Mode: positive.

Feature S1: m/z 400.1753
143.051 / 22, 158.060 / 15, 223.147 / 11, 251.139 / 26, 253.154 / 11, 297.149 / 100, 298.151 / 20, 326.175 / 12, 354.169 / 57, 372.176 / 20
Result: The ion is C22H26NO6+. (p = 0.99). Retention 3.9 min.
Peak formulas, by exact mass: m/z 354.169 C21H24NO4+ (loss of CH2O2); m/z 297.149 C19H21O3+; m/z 158.060 C10H8NO+; m/z 143.051 C10H7O+

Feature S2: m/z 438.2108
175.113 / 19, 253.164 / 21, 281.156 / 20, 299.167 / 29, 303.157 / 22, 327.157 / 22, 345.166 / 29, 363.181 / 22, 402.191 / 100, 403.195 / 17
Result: The ion is C22H32NO8+. (p = 0.96). Retention 3.4 min.
Peak formulas, by exact mass: m/z 402.191 C22H28NO6+ (loss of 2 H2O); m/z 363.181 C20H27O6+ (loss of C2H5NO2); m/z 299.167 C19H23O3+; m/z 281.156 C19H21O2+; m/z 175.113 C12H15O+

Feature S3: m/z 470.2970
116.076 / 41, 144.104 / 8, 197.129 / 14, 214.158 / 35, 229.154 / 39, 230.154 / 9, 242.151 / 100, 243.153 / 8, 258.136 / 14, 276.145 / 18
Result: Ion C22H40N5O6+, likely [M+H]+ of C22H39N5O6; structure open. (p = 0.96). Retention 3.2 min.
Peak formulas, by exact mass: m/z 276.145 C12H22NO6+; m/z 242.151 C11H20N3O3+; m/z 197.129 C10H17N2O2+

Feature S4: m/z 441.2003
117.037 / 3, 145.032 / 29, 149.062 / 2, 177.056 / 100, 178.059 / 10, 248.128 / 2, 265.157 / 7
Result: [M+H]+, C24H28N2O6, COc1cc(C=CC(=O)NCCCCNC(=O)C=Cc2ccc(O)c(OC)c2)ccc1O, Diferuloyl putrescine [level 2]. Retention 3.8 min.
Peak formulas, by exact mass: m/z 265.157 C14H21N2O3+ (piece *NCCCCNC(=O)C=Cc1ccc(O)c(OC)c1); m/z 177.056 C10H9O3+ feruloyl acylium

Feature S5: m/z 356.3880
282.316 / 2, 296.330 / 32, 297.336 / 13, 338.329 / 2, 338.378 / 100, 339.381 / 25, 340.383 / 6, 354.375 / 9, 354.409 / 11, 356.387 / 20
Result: Ion C23H50NO+, likely [M+H]+ of C23H49NO; structure open. (p = 0.94). Retention 7.1 min.
Peak formulas, by exact mass: m/z 356.387 C23H50NO+ precursor; m/z 338.378 C23H48N+ (loss of H2O)

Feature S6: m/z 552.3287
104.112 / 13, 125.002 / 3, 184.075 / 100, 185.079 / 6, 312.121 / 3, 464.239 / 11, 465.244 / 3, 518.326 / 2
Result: Ion C26H51NO9P+, likely [M+H]+ of C26H50NO9P; structure open. Likely class: Glycerophospholipids. (p = 0.98). Retention 5.0 min.
Peak formulas, by exact mass: m/z 184.075 C5H15NO4P+

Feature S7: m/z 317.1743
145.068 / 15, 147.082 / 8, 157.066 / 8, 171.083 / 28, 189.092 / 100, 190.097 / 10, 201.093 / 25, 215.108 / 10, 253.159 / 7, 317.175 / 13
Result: Ion C19H25O4+, likely [M+H]+ of C19H24O4; structure open. Likely class: Prenol lipids. (p = 0.96). Retention 4.4 min.
Peak formulas, by exact mass: m/z 317.175 C19H25O4+ precursor; m/z 253.159 C18H21O+ (loss of CH2O2 + H2O); m/z 215.108 C14H15O2+; m/z 201.093 C13H13O2+; m/z 189.092 C12H13O2+; m/z 157.066 C11H9O+; m/z 147.082 C10H11O+

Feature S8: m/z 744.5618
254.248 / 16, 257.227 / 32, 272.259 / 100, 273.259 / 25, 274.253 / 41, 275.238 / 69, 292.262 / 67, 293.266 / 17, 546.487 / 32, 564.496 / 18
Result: Lipid HexCer 35:2;O4 (C41H77NO10, [M+H]+); chains and positions are not fixed. (p = 0.92). Retention 7.9 min.
Peak formulas, by exact mass: m/z 564.496 C39H64O2+•; m/z 275.238 C19H31O+; m/z 274.253 C19H32N+; m/z 272.259 C16H34NO2+; m/z 257.227 C19H29+; m/z 254.248 C16H32NO+

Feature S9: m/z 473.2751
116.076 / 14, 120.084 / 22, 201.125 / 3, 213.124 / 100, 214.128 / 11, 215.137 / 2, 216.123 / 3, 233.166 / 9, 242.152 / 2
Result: The ion is C25H37N4O5+. Likely class: Polypeptides. (p = 0.98). Retention 3.0 min.
Peak formulas, by exact mass: m/z 233.166 C14H21N2O+; m/z 213.124 C10H17N2O3+

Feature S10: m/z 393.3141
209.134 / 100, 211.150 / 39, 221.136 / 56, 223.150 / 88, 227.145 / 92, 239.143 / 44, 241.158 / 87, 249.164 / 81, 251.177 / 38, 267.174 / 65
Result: Best ion formula, uncertain: C28H41O+. (p = 0.80). Retention 7.6 min.
Peak formulas, by exact mass: m/z 267.174 C19H23O+; m/z 249.164 C19H21+; m/z 241.158 C17H21O+; m/z 239.143 C17H19O+; m/z 227.145 C16H19O+; m/z 223.150 C17H19+; m/z 211.150 C16H19+; m/z 209.134 C16H17+

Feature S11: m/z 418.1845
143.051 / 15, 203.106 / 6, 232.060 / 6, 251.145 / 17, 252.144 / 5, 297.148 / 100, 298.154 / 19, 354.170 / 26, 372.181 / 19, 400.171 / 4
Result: Ion C22H28NO7+, likely [M+H]+ of C22H27NO7; structure open. (p = 0.91). Retention 3.9 min.
Peak formulas, by exact mass: m/z 372.181 C21H26NO5+ (loss of CH2O2); m/z 297.148 C19H21O3+; m/z 251.145 C18H19O+

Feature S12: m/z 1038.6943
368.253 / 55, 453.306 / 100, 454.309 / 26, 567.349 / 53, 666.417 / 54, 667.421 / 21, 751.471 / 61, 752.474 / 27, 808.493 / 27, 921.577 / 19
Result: Ion C50H92N11O12+, likely [M+H]+ of C50H91N11O12; structure open. (p = 0.97). Retention 6.3 min.
Chance of each structure for C50H91N11O12 [M+H]+: CCCCCCCC(=O)NC(C)(C)C(=O)NCC(=O)NC(C(=O)NC(C)(C)C(=O)NCC(=O)NCC(=O)NC(C(=O)NC(C)(C)C(=O)NCC(=O)NC(C(=O)NC(CO)CC(C)C)C(C)CC)C(C)C)C(C)C: 0.48; none of these: 0.52
Peak formulas, by exact mass: m/z 921.577 C44H77N10O11+

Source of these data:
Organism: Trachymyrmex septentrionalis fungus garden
MS platform: maXis
Sample metadata: material: fungus garden; extract: dichloromethane:methanol 2:1; time: day 0; treatment: untreated (dry)
Title: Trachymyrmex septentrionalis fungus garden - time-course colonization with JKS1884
